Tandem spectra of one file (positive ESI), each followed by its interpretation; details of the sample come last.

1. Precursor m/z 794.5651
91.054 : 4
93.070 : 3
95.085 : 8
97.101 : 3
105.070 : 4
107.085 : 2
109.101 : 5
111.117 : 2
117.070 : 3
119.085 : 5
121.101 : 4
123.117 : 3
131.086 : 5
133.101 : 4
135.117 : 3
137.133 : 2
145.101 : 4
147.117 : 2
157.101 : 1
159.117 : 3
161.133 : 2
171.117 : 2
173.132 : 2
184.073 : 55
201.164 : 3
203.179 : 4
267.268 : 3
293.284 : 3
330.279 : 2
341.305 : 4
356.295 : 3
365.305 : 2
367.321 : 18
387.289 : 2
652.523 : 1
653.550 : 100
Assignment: Composition C45H81NO8P+; not identified further. Class: Glycerophospholipids. Estimated probability 1.00. It comes off at 21.1 min.
Peak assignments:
  m/z 91.054 C7H7+
  m/z 95.085 C7H11+
  m/z 109.101 C8H13+
  m/z 119.085 C9H11+
  m/z 131.086 C10H11+
  m/z 133.101 C10H13+
  m/z 184.073 C5H15NO4P+
  m/z 367.321 C23H43O3+
  m/z 653.550 C43H73O4+

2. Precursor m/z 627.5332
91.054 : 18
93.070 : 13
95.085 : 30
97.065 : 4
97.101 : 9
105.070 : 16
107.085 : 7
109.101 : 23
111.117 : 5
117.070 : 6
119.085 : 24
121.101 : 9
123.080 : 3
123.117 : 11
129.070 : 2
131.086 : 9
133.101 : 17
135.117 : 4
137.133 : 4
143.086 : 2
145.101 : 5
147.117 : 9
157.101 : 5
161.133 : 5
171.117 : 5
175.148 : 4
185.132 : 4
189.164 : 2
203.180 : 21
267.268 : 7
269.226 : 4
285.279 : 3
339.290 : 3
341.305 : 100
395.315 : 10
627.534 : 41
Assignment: Composition C41H71O4+; not identified further. Class: Glycerolipids. Estimated probability 0.96. It comes off at 21.1 min.
Peak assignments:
  m/z 91.054 C7H7+
  m/z 93.070 C7H9+
  m/z 95.085 C7H11+
  m/z 97.101 C7H13+
  m/z 105.070 C8H9+
  m/z 107.085 C8H11+
  m/z 109.101 C8H13+
  m/z 111.117 C8H15+
  m/z 117.070 C9H9+
  m/z 119.085 C9H11+
  m/z 121.101 C9H13+
  m/z 123.117 C9H15+
  m/z 131.086 C10H11+
  m/z 133.101 C10H13+
  m/z 135.117 C10H15+
  m/z 137.133 C10H17+
  m/z 145.101 C11H13+
  m/z 147.117 C11H15+
  m/z 157.101 C12H13+
  m/z 161.133 C12H17+
  m/z 171.117 C13H15+
  m/z 203.180 C15H23+
  m/z 267.268 C18H35O+
  m/z 269.226 C20H29+
  m/z 341.305 C21H41O3+
  m/z 395.315 C24H43O4+
  m/z 627.534 precursor

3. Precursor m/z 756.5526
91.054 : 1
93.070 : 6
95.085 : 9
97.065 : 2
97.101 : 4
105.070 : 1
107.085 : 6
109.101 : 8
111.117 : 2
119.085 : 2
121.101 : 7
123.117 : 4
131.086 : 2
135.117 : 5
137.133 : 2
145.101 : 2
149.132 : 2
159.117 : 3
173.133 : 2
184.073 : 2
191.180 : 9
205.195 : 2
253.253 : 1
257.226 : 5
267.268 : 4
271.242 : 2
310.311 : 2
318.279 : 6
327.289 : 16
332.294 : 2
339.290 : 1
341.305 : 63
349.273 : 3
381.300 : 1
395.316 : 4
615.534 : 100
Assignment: Lipid: PE 37:3 (C42H78NO8P, [M+H]+). It comes off at 21.3 min.
Peak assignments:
  m/z 93.070 C7H9+
  m/z 95.085 C7H11+
  m/z 107.085 C8H11+
  m/z 109.101 C8H13+
  m/z 121.101 C9H13+
  m/z 123.117 C9H15+
  m/z 135.117 C10H15+
  m/z 191.180 C14H23+
  m/z 257.226 C19H29+
  m/z 267.268 C18H35O+
  m/z 318.279 C21H36NO+
  m/z 327.289 C20H39O3+
  m/z 341.305 C21H41O3+
  m/z 395.316 C24H43O4+
  m/z 615.534 C40H71O4+

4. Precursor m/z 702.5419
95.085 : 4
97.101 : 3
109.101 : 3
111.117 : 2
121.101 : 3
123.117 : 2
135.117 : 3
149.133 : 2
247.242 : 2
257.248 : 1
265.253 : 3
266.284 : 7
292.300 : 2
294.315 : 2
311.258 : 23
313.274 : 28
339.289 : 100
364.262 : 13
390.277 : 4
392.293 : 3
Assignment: Ion C39H77NO7P+, likely [M+H]+ of C39H76NO7P; structure open. Class: Glycerophospholipids. Estimated probability 0.99. It comes off at 21.7 min.
Peak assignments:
  m/z 266.284 C18H36N+
  m/z 311.258 C19H35O3+
  m/z 313.274 C19H37O3+
  m/z 339.289 C21H39O3+
  m/z 364.262 C18H39NO4P+

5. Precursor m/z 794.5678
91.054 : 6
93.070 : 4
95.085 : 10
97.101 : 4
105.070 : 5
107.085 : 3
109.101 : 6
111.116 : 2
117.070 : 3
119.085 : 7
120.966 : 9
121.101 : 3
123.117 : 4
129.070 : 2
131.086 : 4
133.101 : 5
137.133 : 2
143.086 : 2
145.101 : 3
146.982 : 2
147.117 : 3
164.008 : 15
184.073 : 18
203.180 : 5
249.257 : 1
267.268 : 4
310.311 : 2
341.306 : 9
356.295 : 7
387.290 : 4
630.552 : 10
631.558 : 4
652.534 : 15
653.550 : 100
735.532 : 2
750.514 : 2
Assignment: Composition C45H81NO8P+; not identified further. Class: Glycerophospholipids. Estimated probability 1.00. It comes off at 21.7 min.
Peak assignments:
  m/z 91.054 C7H7+
  m/z 95.085 C7H11+
  m/z 105.070 C8H9+
  m/z 109.101 C8H13+
  m/z 119.085 C9H11+
  m/z 123.117 C9H15+
  m/z 131.086 C10H11+
  m/z 133.101 C10H13+
  m/z 184.073 C5H15NO4P+
  m/z 203.180 C15H23+
  m/z 267.268 C18H35O+
  m/z 341.306 C21H41O3+
  m/z 356.295 C24H38NO+
  m/z 387.290 C25H39O3+
  m/z 653.550 C43H73O4+

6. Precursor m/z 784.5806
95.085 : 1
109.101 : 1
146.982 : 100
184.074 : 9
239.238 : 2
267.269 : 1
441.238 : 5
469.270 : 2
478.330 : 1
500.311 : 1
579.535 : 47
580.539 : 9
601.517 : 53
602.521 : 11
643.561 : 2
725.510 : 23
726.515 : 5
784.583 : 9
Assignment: Best ion formula, uncertain: C42H84NNaO8P+. Class: Glycerophospholipids. Estimated probability 0.63. It comes off at 21.8 min.
Peak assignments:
  m/z 146.982 C2H5NaO4P+
  m/z 441.238 C21H39NaO6P+
  m/z 579.535 C37H71O4+
  m/z 725.510 C39H75NaO8P+
  m/z 784.583 precursor

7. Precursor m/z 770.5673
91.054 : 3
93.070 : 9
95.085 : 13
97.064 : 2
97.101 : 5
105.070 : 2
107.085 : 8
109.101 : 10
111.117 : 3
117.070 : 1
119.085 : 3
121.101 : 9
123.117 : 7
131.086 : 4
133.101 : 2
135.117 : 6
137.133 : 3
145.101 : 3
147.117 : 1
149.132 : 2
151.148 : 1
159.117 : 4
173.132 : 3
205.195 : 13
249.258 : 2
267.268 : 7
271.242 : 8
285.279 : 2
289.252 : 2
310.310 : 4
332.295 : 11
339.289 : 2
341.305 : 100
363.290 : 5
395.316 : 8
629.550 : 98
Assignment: phosphatidylethanolamine; PE 38:3; C43H80NO8P; [M+H]+. Only the total of carbons and double bonds is known. It comes off at 22.0 min.
Peak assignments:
  m/z 93.070 C7H9+
  m/z 95.085 C7H11+
  m/z 97.101 C7H13+
  m/z 107.085 C8H11+
  m/z 109.101 C8H13+
  m/z 121.101 C9H13+
  m/z 123.117 C9H15+
  m/z 135.117 C10H15+
  m/z 205.195 C15H25+
  m/z 267.268 C18H35O+
  m/z 271.242 C20H31+
  m/z 332.295 C22H38NO+
  m/z 341.305 C21H41O3+
  m/z 363.290 C23H39O3+
  m/z 395.316 C24H43O4+
  m/z 629.550 C41H73O4+

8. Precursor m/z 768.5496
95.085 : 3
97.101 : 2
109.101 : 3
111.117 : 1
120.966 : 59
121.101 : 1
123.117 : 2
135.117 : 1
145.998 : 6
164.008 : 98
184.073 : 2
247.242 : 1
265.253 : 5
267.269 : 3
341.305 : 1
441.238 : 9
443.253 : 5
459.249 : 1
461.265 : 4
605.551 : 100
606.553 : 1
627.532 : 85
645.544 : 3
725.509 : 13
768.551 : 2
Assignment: [M+Na]+ of PE 36:1, C41H80NO8P. Estimated probability 0.97. It comes off at 22.3 min.
Peak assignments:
  m/z 145.998 C2H6NNaO3P+
  m/z 164.008 C2H8NNaO4P+
  m/z 265.253 C18H33O+
  m/z 441.238 C21H39NaO6P+
  m/z 443.253 C21H41NaO6P+
  m/z 605.551 C39H73O4+
  m/z 627.532 C39H72NaO4+
  m/z 725.509 C39H75NaO8P+
  m/z 768.551 precursor

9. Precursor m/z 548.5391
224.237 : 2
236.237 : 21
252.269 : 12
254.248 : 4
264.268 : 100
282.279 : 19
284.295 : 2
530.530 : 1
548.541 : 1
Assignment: Cer 18:1;O2/18:0, C36H71NO3, [M+H-H2O]+; ceramide by its class-specific fragments. It comes off at 22.3 min.
Peak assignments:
  m/z 236.237 C16H30N+
  m/z 252.269 C17H34N+
  m/z 264.268 C18H34N+
  m/z 282.279 C18H36NO+
  m/z 548.541 precursor

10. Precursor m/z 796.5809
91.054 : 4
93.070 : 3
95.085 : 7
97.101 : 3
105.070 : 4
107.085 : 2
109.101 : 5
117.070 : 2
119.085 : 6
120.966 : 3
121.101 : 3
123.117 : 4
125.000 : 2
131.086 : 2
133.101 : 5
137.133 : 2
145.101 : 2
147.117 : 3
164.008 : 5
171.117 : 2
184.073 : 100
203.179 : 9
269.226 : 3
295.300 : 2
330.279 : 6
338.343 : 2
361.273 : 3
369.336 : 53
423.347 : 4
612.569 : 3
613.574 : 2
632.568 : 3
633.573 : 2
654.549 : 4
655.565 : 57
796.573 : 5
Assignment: Composition C45H83NO8P+; not identified further. Class: Glycerophospholipids. Estimated probability 1.00. It comes off at 22.4 min.
Peak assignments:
  m/z 91.054 C7H7+
  m/z 95.085 C7H11+
  m/z 109.101 C8H13+
  m/z 119.085 C9H11+
  m/z 133.101 C10H13+
  m/z 184.073 C5H15NO4P+
  m/z 203.179 C15H23+
  m/z 330.279 C22H36NO+
  m/z 369.336 C23H45O3+
  m/z 655.565 C43H75O4+

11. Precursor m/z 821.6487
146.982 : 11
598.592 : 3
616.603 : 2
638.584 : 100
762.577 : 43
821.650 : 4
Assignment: Ion C46H91N2NaO6P+, likely [M+Na]+ of C46H91N2O6P; structure open. Class: Sphingolipids. Estimated probability 0.99. It comes off at 22.5 min.
Peak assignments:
  m/z 146.982 C2H5NaO4P+
  m/z 638.584 C41H77NNaO2+
  m/z 762.577 C43H82NNaO6P+
  m/z 821.650 precursor

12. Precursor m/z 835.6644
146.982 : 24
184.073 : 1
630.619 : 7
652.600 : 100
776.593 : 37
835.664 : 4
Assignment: [M+Na]+ of SM 42:2;O2, C47H93N2O6P. Estimated probability 0.94. It comes off at 22.8 min.
Peak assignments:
  m/z 146.982 C2H5NaO4P+
  m/z 630.619 C42H80NO2+
  m/z 776.593 C44H84NNaO6P+
  m/z 835.664 precursor

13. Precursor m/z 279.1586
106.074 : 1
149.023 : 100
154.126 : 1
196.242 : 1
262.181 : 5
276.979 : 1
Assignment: Ion C16H23O4+, likely [M+H]+ of C16H22O4; structure open. Class: Benzene and substituted derivatives. Estimated probability 0.91. It comes off at 22.8 min.
Peak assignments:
  m/z 149.023 C8H5O3+
Possible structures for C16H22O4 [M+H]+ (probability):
  Diisobutyl phthalate, CC(C)COC(=O)c1ccccc1C(=O)OCC(C)C, p=29%
  Dibutyl phthalate, CCCCOC(=O)c1ccccc1C(=O)OCCCC, p=9%
  Octyl hydrogen phthalate, CCCCCCCCOC(=O)c1ccccc1C(=O)O, p=7%
  other, p=55%

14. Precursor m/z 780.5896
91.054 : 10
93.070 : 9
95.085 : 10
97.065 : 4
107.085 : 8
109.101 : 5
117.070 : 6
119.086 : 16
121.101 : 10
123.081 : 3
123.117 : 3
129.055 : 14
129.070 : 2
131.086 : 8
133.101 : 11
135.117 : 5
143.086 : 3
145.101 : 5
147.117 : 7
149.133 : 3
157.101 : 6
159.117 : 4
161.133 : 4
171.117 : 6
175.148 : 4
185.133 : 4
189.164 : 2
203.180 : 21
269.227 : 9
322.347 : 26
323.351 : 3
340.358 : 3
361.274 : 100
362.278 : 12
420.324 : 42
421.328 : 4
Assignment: Composition C45H83NO7P+; not identified further. Class: Glycerophospholipids. Estimated probability 1.00. It comes off at 23.0 min.
Peak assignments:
  m/z 91.054 C7H7+
  m/z 93.070 C7H9+
  m/z 95.085 C7H11+
  m/z 97.065 C6H9O+
  m/z 107.085 C8H11+
  m/z 109.101 C8H13+
  m/z 117.070 C9H9+
  m/z 119.086 C9H11+
  m/z 121.101 C9H13+
  m/z 129.055 C6H9O3+
  m/z 131.086 C10H11+
  m/z 133.101 C10H13+
  m/z 135.117 C10H15+
  m/z 145.101 C11H13+
  m/z 147.117 C11H15+
  m/z 157.101 C12H13+
  m/z 161.133 C12H17+
  m/z 171.117 C13H15+
  m/z 185.133 C14H17+
  m/z 203.180 C15H23+
  m/z 269.227 C20H29+
  m/z 322.347 C22H44N+
  m/z 361.274 C23H37O3+
  m/z 420.324 C22H47NO4P+

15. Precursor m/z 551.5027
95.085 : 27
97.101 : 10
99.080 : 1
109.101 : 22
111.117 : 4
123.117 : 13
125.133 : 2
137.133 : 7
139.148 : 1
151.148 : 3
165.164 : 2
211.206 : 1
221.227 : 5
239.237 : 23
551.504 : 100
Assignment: Composition C35H67O4+; not identified further. Class: Glycerolipids. Estimated probability 1.00. It comes off at 23.1 min.
Peak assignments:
  m/z 95.085 C7H11+
  m/z 97.101 C7H13+
  m/z 109.101 C8H13+
  m/z 111.117 C8H15+
  m/z 123.117 C9H15+
  m/z 125.133 C9H17+
  m/z 137.133 C10H17+
  m/z 151.148 C11H19+
  m/z 165.164 C12H21+
  m/z 221.227 C16H29+
  m/z 239.237 C16H31O+
  m/z 551.504 precursor

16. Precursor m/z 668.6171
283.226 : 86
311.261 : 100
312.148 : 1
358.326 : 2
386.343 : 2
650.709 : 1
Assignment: Composition C41H82NO5+; not identified further. Class: Glycerolipids. Estimated probability 0.92. It comes off at 23.2 min.
Peak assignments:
  m/z 283.226 C17H31O3+
  m/z 311.261 C22H33N+•

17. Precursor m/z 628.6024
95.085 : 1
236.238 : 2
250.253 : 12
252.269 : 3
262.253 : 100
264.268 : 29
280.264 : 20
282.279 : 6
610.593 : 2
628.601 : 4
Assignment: Composition C42H78NO2+; not identified further. Estimated probability 1.00. It comes off at 23.5 min.
Peak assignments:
  m/z 250.253 C17H32N+
  m/z 262.253 C18H32N+
  m/z 264.268 C18H34N+
  m/z 280.264 C18H34NO+
  m/z 282.279 C18H36NO+
  m/z 628.601 precursor

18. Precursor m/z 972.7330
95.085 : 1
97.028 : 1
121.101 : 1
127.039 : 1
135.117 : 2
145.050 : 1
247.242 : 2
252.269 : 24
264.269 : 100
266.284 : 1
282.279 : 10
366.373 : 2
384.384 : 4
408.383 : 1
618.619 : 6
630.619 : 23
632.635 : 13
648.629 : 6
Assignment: Ion C54H102NO13+, likely [M+H]+ of C54H101NO13; structure open. Class: Sphingolipids. Estimated probability 0.99. It comes off at 23.7 min.
Peak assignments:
  m/z 252.269 C17H34N+
  m/z 264.269 C18H34N+
  m/z 282.279 C18H36NO+
  m/z 618.619 C41H80NO2+
  m/z 630.619 C42H80NO2+
  m/z 632.635 C42H82NO2+
  m/z 648.629 C42H82NO3+

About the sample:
Sample origin: Homo sapiens
MS platform: LTQ Orbitrap Velos
Treatment: Zika virus infection
Time: 48 h post infection
Material: cultured cells (lipid extract)
Strain: Huh7 cell line
Method: positive ion mode lipidomics, LC-MS/MS
Dataset: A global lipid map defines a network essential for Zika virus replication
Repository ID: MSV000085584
